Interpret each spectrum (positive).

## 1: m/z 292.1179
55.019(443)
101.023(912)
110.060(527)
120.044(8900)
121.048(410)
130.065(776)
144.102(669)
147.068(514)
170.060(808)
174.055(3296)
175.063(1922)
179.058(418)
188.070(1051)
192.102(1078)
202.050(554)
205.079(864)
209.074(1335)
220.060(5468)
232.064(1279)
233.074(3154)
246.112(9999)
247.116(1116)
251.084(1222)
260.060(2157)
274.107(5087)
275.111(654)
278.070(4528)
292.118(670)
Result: Likely formula C15H17NO5 ([M+H]+, ion C15H18NO5+). Retention time: 479 s.
Annotated peaks: 55.019 C3H3O+ | 101.023 C4H5O3+ | 110.060 C6H8NO+ | 120.044 C7H6NO+ | 130.065 C9H8N+ | 144.102 C7H14NO2+ | 170.060 C11H8NO+ | 174.055 C10H8NO2+ | 175.063 C10H9NO2+• | 188.070 C11H10NO2+ | 192.102 C11H14NO2+ | 202.050 C11H8NO3+ (loss of C4H10O2) | 220.060 C11H10NO4+ (loss of C4H8O) | 246.112 C14H16NO3+ (loss of CH2O2) | 274.107 C15H16NO4+ (loss of H2O) | 292.118 C15H18NO5+ (precursor)

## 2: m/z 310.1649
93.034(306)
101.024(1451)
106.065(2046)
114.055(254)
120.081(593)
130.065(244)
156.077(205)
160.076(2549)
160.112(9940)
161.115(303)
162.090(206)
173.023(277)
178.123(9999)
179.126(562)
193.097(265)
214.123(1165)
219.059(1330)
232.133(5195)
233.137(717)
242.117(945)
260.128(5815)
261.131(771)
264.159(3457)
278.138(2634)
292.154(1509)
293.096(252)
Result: The ion is C16H24NO5+. Retention time: 479 s.
Annotated peaks: 101.024 C4H5O3+ | 106.065 C7H8N+ | 120.081 C8H10N+ | 160.076 C10H10NO+ | 160.112 C11H14N+ | 178.123 C11H16NO+ | 214.123 C14H16NO+ (loss of C2H8O4) | 232.133 C14H18NO2+ (loss of C2H6O3) | 242.117 C15H16NO2+ (loss of CH8O3) | 260.128 C15H18NO3+ (loss of CH6O2) | 264.159 C15H22NO3+ (loss of CH2O2) | 278.138 C15H20NO4+ (loss of CH4O) | 292.154 C16H22NO4+ (loss of H2O)

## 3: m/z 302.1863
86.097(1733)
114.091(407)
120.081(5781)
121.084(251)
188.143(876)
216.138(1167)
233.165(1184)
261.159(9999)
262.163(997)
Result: Ion formula probably C17H24N3O2+. Another ion of the same compound would help confirm this. Retention time: 479 s.
Annotated peaks: 86.097 C5H12N+ | 114.091 C6H12NO+ | 120.081 C8H10N+ | 188.143 C13H18N+ | 216.138 C14H18NO+ (loss of C3H6N2O) | 233.165 C14H21N2O+ (loss of C3H3NO) | 261.159 C15H21N2O2+ (loss of C2H3N)

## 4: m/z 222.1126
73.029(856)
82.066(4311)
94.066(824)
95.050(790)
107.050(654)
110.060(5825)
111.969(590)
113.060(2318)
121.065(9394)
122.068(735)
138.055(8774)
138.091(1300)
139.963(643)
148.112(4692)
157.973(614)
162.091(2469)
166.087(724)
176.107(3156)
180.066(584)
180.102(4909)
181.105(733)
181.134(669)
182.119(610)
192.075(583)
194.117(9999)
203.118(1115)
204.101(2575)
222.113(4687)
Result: Likely formula C12H15NO3 ([M+H]+, ion C12H16NO3+). Retention time: 480 s.
Chance of each structure for C12H15NO3 [M+H]+: CCC(C)C1C(=O)OCc2ccc(C=O)n21, p=0.42 | Cc1ccc(C=O)n1C1C(=O)OC(C)C1C (in silico), p=0.03 | something else, p=0.55
Annotated peaks: 73.029 C3H5O2+ | 82.066 C5H8N+ | 94.066 C6H8N+ | 95.050 C6H7O+ | 107.050 C7H7O+ | 110.060 C6H8NO+ | 113.060 C6H9O2+ | 121.065 C8H9O+ | 138.055 C7H8NO2+ (loss of C5H8O) | 138.091 C8H12NO+ (loss of C4H4O2) | 148.112 C10H14N+ (loss of C2H2O3) | 162.091 C10H12NO+ (loss of C2H4O2) | 166.087 C9H12NO2+ (loss of C3H4O) | 176.107 C11H14NO+ (loss of CH2O2) | 180.066 C9H10NO3+ (loss of C3H6) | 180.102 C10H14NO2+ (loss of C2H2O) | 194.117 C11H16NO2+ (loss of CO) | 204.101 C12H14NO2+ (loss of H2O) | 222.113 C12H16NO3+ (precursor)

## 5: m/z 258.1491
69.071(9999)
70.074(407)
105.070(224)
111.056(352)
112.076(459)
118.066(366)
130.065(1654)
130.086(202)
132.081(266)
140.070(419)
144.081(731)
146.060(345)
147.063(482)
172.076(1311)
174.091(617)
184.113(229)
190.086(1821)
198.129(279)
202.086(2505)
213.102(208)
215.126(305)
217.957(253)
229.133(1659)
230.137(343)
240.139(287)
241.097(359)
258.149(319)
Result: The ion is C16H20NO2+. Class: Indoles and derivatives. Retention time: 480 s.
Annotated peaks: 69.071 C5H9+ | 112.076 C6H10NO+ | 130.065 C9H8N+ | 140.070 C7H10NO2+ | 144.081 C10H10N+ | 172.076 C11H10NO+ (loss of C5H10O) | 174.091 C11H12NO+ (loss of C5H8O) | 190.086 C11H12NO2+ (loss of C5H8) | 202.086 C12H12NO2+ (loss of C4H8) | 258.149 C16H20NO2+ (precursor)

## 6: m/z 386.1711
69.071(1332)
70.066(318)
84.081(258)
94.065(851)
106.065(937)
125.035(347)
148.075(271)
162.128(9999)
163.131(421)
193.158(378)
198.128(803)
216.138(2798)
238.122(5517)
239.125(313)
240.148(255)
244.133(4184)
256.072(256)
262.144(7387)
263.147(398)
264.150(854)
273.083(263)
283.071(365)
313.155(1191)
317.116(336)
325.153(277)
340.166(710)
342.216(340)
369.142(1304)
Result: Likely formula C20H23N3O5 ([M+H]+, ion C20H24N3O5+). Retention time: 480 s.
Annotated peaks: 69.071 C5H9+ | 94.065 C6H8N+ | 106.065 C7H8N+ | 162.128 C11H16N+ | 198.128 C14H16N+ | 216.138 C14H18NO+ | 238.122 C16H16NO+ | 244.133 C15H18NO2+ | 262.144 C15H20NO3+ | 313.155 C18H21N2O3+ (loss of C2H3NO2) | 340.166 C19H22N3O3+ (loss of CH2O2) | 369.142 C20H21N2O5+ (loss of NH3)

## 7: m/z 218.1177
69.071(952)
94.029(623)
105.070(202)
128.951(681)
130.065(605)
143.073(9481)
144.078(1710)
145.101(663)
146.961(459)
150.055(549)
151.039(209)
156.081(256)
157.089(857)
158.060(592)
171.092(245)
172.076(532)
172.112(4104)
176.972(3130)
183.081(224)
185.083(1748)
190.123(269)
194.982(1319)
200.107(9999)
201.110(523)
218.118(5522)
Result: The ion is C13H16NO2+. Retention time: 481 s.
Annotated peaks: 69.071 C5H9+ | 94.029 C5H4NO+ | 130.065 C9H8N+ (loss of C4H8O2) | 143.073 C10H9N+• | 145.101 C11H13+ (loss of C2H3NO2) | 150.055 C8H8NO2+ (loss of C5H8) | 158.060 C10H8NO+ (loss of C3H8O) | 172.076 C11H10NO+ (loss of C2H6O) | 172.112 C12H14N+ (loss of CH2O2) | 185.083 C12H11NO+• | 200.107 C13H14NO+ (loss of H2O) | 218.118 C13H16NO2+ (precursor)

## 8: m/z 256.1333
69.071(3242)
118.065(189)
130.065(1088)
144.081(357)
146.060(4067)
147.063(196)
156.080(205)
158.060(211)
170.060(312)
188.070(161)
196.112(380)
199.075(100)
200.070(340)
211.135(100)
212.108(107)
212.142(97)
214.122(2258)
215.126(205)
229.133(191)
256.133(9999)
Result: The ion is C16H18NO2+. Class: Indoles and derivatives. Retention time: 481 s.
Annotated peaks: 69.071 C5H9+ | 118.065 C8H8N+ | 130.065 C9H8N+ | 144.081 C10H10N+ | 146.060 C9H8NO+ | 156.080 C11H10N+ | 158.060 C10H8NO+ (loss of C6H10O) | 170.060 C11H8NO+ (loss of C5H10O) | 196.112 C14H14N+ (loss of C2H4O2) | 200.070 C12H10NO2+ (loss of C4H8) | 214.122 C14H16NO+ (loss of C2H2O) | 256.133 C16H18NO2+ (precursor)

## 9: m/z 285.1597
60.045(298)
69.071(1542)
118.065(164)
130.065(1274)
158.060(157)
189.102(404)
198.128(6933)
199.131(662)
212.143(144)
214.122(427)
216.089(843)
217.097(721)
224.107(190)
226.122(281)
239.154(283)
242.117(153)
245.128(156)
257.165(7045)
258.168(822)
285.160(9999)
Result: The ion is C17H21N2O2+. Retention time: 483 s.
Annotated peaks: 60.045 C2H6NO+ | 69.071 C5H9+ | 130.065 C9H8N+ | 189.102 C11H13N2O+ (loss of C6H8O) | 198.128 C14H16N+ (loss of C3H5NO2) | 214.122 C14H16NO+ (loss of C3H5NO) | 216.089 C12H12N2O2+• | 217.097 C12H13N2O2+ (loss of C5H8) | 239.154 C16H19N2+ (loss of CH2O2) | 257.165 C16H21N2O+ (loss of CO) | 285.160 C17H21N2O2+ (precursor)

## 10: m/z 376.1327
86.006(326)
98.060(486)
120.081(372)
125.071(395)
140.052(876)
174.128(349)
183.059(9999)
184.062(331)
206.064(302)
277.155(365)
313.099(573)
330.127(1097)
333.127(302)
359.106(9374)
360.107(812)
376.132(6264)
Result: Likely formula C18H21N3O4S ([M+H]+, ion C18H22N3O4S+). Class: Carboxylic acids and derivatives. Retention time: 483 s.
Annotated peaks: 98.060 C5H8NO+ | 140.052 C7H10NS+ | 183.059 C8H11N2OS+ | 313.099 C17H17N2O2S+ (loss of CH5NO2) | 330.127 C17H20N3O2S+ (loss of CH2O2) | 359.106 C18H19N2O4S+ (loss of NH3) | 376.132 C18H22N3O4S+ (precursor)

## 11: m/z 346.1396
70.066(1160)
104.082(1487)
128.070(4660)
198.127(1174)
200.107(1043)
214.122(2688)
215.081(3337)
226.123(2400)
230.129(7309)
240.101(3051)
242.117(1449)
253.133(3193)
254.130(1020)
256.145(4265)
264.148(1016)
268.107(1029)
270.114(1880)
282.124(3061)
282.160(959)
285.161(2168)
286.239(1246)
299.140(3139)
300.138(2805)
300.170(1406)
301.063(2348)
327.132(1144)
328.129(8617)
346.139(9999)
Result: Likely formula C17H19N3O5 ([M+H]+, ion C17H20N3O5+). Retention time: 483 s.
Annotated peaks: 70.066 C4H8N+ | 104.082 C3H10N3O+ | 128.070 C6H10NO2+ | 198.127 C14H16N+ | 200.107 C13H14NO+ | 214.122 C14H16NO+ | 215.081 C12H11N2O2+ | 226.123 C15H16NO+ | 230.129 C13H16N3O+ | 240.101 C15H14NO2+ | 242.117 C15H16NO2+ | 253.133 C16H17N2O+ (loss of CH3NO4) | 254.130 C15H16N3O+ (loss of C2H4O4) | 256.145 C15H18N3O+ (loss of C2H2O4) | 264.148 C14H20N2O3+• | 268.107 C15H14N3O2+ (loss of C2H6O3) | 282.124 C16H16N3O2+ (loss of CH2O2 + H2O) | 328.129 C17H18N3O4+ (loss of H2O) | 346.139 C17H20N3O5+ (precursor)

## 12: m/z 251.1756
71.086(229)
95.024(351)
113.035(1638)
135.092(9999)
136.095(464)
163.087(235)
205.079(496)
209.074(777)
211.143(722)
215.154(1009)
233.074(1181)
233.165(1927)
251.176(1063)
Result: Likely formula C14H22N2O2 ([M+H]+, ion C14H23N2O2+). Retention time: 484 s.
Annotated peaks: 113.035 C4H5N2O2+ | 135.092 C8H11N2+ | 211.143 C11H19N2O2+ (loss of C3H4) | 215.154 C14H19N2+ (loss of 2 H2O) | 233.165 C14H21N2O+ (loss of H2O) | 251.176 C14H23N2O2+ (precursor)

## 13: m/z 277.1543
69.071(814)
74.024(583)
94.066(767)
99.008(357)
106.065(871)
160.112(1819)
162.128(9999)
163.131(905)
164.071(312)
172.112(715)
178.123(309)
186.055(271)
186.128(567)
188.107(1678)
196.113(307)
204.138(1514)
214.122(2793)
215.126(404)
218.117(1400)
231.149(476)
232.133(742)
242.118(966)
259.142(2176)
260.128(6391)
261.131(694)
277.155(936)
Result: The ion is C15H21N2O3+. Retention time: 486 s.
Annotated peaks: 69.071 C5H9+ | 74.024 C2H4NO2+ | 94.066 C6H8N+ | 106.065 C7H8N+ | 160.112 C11H14N+ | 162.128 C11H16N+ | 172.112 C12H14N+ | 186.128 C13H16N+ (loss of C2H5NO3) | 188.107 C12H14NO+ (loss of C3H7NO2) | 204.138 C13H18NO+ (loss of C2H3NO2) | 214.122 C14H16NO+ (loss of CH5NO2) | 218.117 C13H16NO2+ (loss of C2H5NO) | 231.149 C14H19N2O+ (loss of CH2O2) | 232.133 C14H18NO2+ (loss of CH3NO) | 242.118 C15H16NO2+ (loss of H2O + NH3) | 260.128 C15H18NO3+ (loss of NH3) | 277.155 C15H21N2O3+ (precursor)

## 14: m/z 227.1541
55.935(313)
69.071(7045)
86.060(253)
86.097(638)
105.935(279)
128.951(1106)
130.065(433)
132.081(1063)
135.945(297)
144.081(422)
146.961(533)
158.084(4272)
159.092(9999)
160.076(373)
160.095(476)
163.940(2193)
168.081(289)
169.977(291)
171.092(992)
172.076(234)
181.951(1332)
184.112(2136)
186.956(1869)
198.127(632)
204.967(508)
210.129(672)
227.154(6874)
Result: Likely formula C15H18N2 ([M+H]+, ion C15H19N2+). Retention time: 487 s.
Annotated peaks: 69.071 C5H9+ | 86.097 C5H12N+ | 130.065 C9H8N+ (loss of C6H11N) | 132.081 C9H10N+ (loss of C6H9N) | 144.081 C10H10N+ (loss of C5H9N) | 158.084 C10H10N2+• | 159.092 C10H11N2+ (loss of C5H8) | 171.092 C11H11N2+ (loss of C4H8) | 184.112 C13H14N+ (loss of C2H5N) | 198.127 C14H16N+ (loss of CH3N) | 210.129 C15H16N+ (loss of NH3) | 227.154 C15H19N2+ (precursor)

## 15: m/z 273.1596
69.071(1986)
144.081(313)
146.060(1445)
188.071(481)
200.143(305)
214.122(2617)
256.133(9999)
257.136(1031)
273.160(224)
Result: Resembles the [M+H]+ spectrum of Tryptophan butyl ester (CCCCOC(=O)C(N)Cc1c[nH]c2ccccc12, m/z 261.1598); the precursor differs by +C. So [M+H]+ of C16H20N2O2. Treat the relationship as a lead only. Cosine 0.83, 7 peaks. Retention time: 489 s.
Annotated peaks: 69.071 C5H9+ | 144.081 C10H10N+ | 146.060 C9H8NO+ | 188.071 C11H10NO2+ (loss of C5H11N) | 214.122 C14H16NO+ (loss of C2H5NO) | 256.133 C16H18NO2+ (loss of NH3) | 273.160 C16H21N2O2+ (precursor)

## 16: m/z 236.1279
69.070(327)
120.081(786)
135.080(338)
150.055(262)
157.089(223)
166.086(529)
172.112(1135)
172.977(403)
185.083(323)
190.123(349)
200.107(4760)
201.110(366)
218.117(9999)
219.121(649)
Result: The ion is C13H18NO3+. Retention time: 489 s.
Annotated peaks: 120.081 C8H10N+ | 166.086 C9H12NO2+ (loss of C4H6O) | 172.112 C12H14N+ (loss of CH2O2 + H2O) | 200.107 C13H14NO+ (loss of 2 H2O) | 218.117 C13H16NO2+ (loss of H2O)

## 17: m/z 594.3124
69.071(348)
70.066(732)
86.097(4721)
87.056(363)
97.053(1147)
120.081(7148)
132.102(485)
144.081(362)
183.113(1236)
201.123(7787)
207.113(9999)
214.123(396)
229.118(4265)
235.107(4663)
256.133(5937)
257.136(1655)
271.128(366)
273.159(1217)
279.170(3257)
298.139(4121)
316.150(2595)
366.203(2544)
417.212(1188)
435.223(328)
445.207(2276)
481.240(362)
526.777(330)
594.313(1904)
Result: Likely formula C28H43N5O9 ([M+H]+, ion C28H44N5O9+). Class: Polypeptides. Retention time: 489 s.
Annotated peaks: 70.066 C4H8N+ | 86.097 C5H12N+ | 120.081 C8H10N+ | 132.102 C6H14NO2+ | 183.113 C9H15N2O2+ | 201.123 C9H17N2O3+ | 207.113 C11H15N2O2+ | 229.118 C10H17N2O4+ | 235.107 C12H15N2O3+ | 256.133 C16H18NO2+ | 273.159 C16H21N2O2+ | 279.170 C15H23N2O3+ | 298.139 C13H20N3O5+ | 316.150 C13H22N3O6+ | 366.203 C18H28N3O5+ | 445.207 C22H29N4O6+ | 594.313 C28H44N5O9+ (precursor)

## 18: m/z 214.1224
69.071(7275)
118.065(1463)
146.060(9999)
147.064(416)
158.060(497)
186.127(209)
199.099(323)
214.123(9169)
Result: The ion is C14H16NO+. Possibly an in-source product of scan 13. Retention time: 490 s.
Annotated peaks: 69.071 C5H9+ | 118.065 C8H8N+ (loss of C6H8O) | 146.060 C9H8NO+ (loss of C5H8) | 158.060 C10H8NO+ (loss of C4H8) | 214.123 C14H16NO+ (precursor)

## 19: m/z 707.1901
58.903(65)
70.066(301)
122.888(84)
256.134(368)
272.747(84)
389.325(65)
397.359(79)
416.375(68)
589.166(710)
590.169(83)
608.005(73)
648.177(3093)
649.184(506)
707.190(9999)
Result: Unassigned. Retention time: 490 s.

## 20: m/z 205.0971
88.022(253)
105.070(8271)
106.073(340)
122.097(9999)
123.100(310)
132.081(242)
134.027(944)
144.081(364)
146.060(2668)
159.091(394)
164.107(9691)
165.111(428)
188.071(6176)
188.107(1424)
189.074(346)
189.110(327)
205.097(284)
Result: Likely formula C11H12N2O2 ([M+H]+, ion C11H13N2O2+). Class: Indoles and derivatives. Retention time: 491 s.
Chance of each structure for C11H12N2O2 [M+H]+: Tryptophan, NC(Cc1c[nH]c2ccccc12)C(=O)O, p=0.18 | 2-(1H-indol-3-ylmethylamino)acetic acid, O=C(O)CNCc1c[nH]c2ccccc12, p=0.08 | something else, p=0.74
Annotated peaks: 105.070 C8H9+ | 122.097 C8H12N+ (loss of C3HNO2) | 146.060 C9H8NO+ (loss of C2H5NO) | 188.071 C11H10NO2+ (loss of NH3) | 205.097 C11H13N2O2+ (precursor)

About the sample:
Listed for the study as a whole: Maribacter ulvicola strain DSM 15366, Algoriphagus sp. PR1, Zobellia uliginosa, Labrenzia sp. 011
Preparation in this study: Cultures in marine broth; SPE extraction eluted with 20, 50 and 100% methanol; analysed by high-resolution ESI LC-MS/MS.
This injection: extract: SPE with methanol steps (20, 50, 100%); medium: marine broth
Project: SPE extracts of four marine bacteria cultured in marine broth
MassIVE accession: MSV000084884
